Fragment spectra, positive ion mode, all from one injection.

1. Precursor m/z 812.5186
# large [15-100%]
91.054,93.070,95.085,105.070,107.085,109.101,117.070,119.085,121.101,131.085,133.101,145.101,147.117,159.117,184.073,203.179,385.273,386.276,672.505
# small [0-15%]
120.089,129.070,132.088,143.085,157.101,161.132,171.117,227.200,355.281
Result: The ion is C47H75NO8P+. RT = 2905 s.
Peak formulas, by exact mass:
- m/z 91.054 C7H7+
- m/z 93.070 C7H9+
- m/z 95.085 C7H11+
- m/z 105.070 C8H9+
- m/z 107.085 C8H11+
- m/z 109.101 C8H13+
- m/z 117.070 C9H9+
- m/z 119.085 C9H11+
- m/z 121.101 C9H13+
- m/z 129.070 C10H9+
- m/z 131.085 C10H11+
- m/z 133.101 C10H13+
- m/z 143.085 C11H11+
- m/z 145.101 C11H13+
- m/z 147.117 C11H15+
- m/z 157.101 C12H13+
- m/z 159.117 C12H15+
- m/z 161.132 C12H17+
- m/z 171.117 C13H15+
- m/z 184.073 C5H15NO4P+
- m/z 203.179 C15H23+
- m/z 227.200 C14H27O2+
- m/z 385.273 C25H37O3+

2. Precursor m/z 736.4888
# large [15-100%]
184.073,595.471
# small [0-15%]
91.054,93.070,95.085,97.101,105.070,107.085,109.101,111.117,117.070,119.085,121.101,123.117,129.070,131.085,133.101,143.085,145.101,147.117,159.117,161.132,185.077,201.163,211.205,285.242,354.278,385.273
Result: The ion is C41H71NO8P+. Likely class: Glycerophospholipids. RT = 2818 s.
Peak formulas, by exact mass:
- m/z 91.054 C7H7+
- m/z 93.070 C7H9+
- m/z 95.085 C7H11+
- m/z 105.070 C8H9+
- m/z 107.085 C8H11+
- m/z 109.101 C8H13+
- m/z 117.070 C9H9+
- m/z 119.085 C9H11+
- m/z 123.117 C9H15+
- m/z 131.085 C10H11+
- m/z 133.101 C10H13+
- m/z 145.101 C11H13+
- m/z 159.117 C12H15+
- m/z 184.073 C5H15NO4P+
- m/z 211.205 C14H27O+
- m/z 285.242 C17H33O3+
- m/z 354.278 C24H36NO+
- m/z 385.273 C25H37O3+
- m/z 595.471 C39H63O4+ (C2H8NO4P lost)

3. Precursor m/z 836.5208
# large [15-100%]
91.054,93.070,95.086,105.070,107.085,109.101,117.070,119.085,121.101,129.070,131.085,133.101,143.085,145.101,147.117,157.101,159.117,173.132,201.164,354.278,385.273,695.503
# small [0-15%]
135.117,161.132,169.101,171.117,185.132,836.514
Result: Level 3: PE 44:12 | C49H74NO8P | [M+H]+. RT = 2838 s.
Peak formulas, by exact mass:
- m/z 91.054 C7H7+
- m/z 93.070 C7H9+
- m/z 95.086 C7H11+
- m/z 105.070 C8H9+
- m/z 107.085 C8H11+
- m/z 109.101 C8H13+
- m/z 117.070 C9H9+
- m/z 119.085 C9H11+
- m/z 121.101 C9H13+
- m/z 129.070 C10H9+
- m/z 131.085 C10H11+
- m/z 133.101 C10H13+
- m/z 135.117 C10H15+
- m/z 143.085 C11H11+
- m/z 145.101 C11H13+
- m/z 147.117 C11H15+
- m/z 157.101 C12H13+
- m/z 159.117 C12H15+
- m/z 161.132 C12H17+
- m/z 169.101 C13H13+
- m/z 171.117 C13H15+
- m/z 173.132 C13H17+
- m/z 185.132 C14H17+
- m/z 201.164 C15H21+
- m/z 354.278 C24H36NO+
- m/z 385.273 C25H37O3+
- m/z 695.503 C47H67O4+ (C2H8NO4P lost)
- m/z 836.514 precursor

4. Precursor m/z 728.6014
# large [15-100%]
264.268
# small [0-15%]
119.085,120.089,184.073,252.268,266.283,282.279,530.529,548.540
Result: HexCer 18:1;O2/18:0, C42H81NO8, [M+H]+; hexosylceramide by its class-specific fragments. RT = 2876 s.
Peak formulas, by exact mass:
- m/z 119.085 C9H11+
- m/z 252.268 C17H34N+
- m/z 264.268 C18H34N+
- m/z 282.279 C18H36NO+
- m/z 548.540 C36H70NO2+ (C6H12O6 lost)

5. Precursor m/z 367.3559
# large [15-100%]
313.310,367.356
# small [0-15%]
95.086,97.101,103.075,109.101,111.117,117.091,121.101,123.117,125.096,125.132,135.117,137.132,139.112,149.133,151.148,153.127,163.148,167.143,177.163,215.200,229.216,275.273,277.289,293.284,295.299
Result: The ion is C24H47O2+. Likely class: Fatty Acyls. RT = 2899 s.
Peak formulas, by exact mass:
- m/z 95.086 C7H11+
- m/z 97.101 C7H13+
- m/z 103.075 C5H11O2+
- m/z 109.101 C8H13+
- m/z 111.117 C8H15+
- m/z 123.117 C9H15+
- m/z 137.132 C10H17+
- m/z 295.299 C20H39O+ (C4H8O lost)
- m/z 313.310 C20H41O2+ (C4H6 lost)
- m/z 367.356 precursor

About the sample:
Organism: Mus musculus
Mass spectrometer: LTQ Orbitrap Velos
Run details: treatment: wild-type West Nile virus; strain: C57BL/6J; extract: MPLEx chloroform/methanol, lipid phase; time: 1 days; method: LC-MS/MS lipidomics, positive mode, C18 150 mm; material: brain cortex
Dataset: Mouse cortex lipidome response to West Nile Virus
Tags: omics, lipidomics, WNV
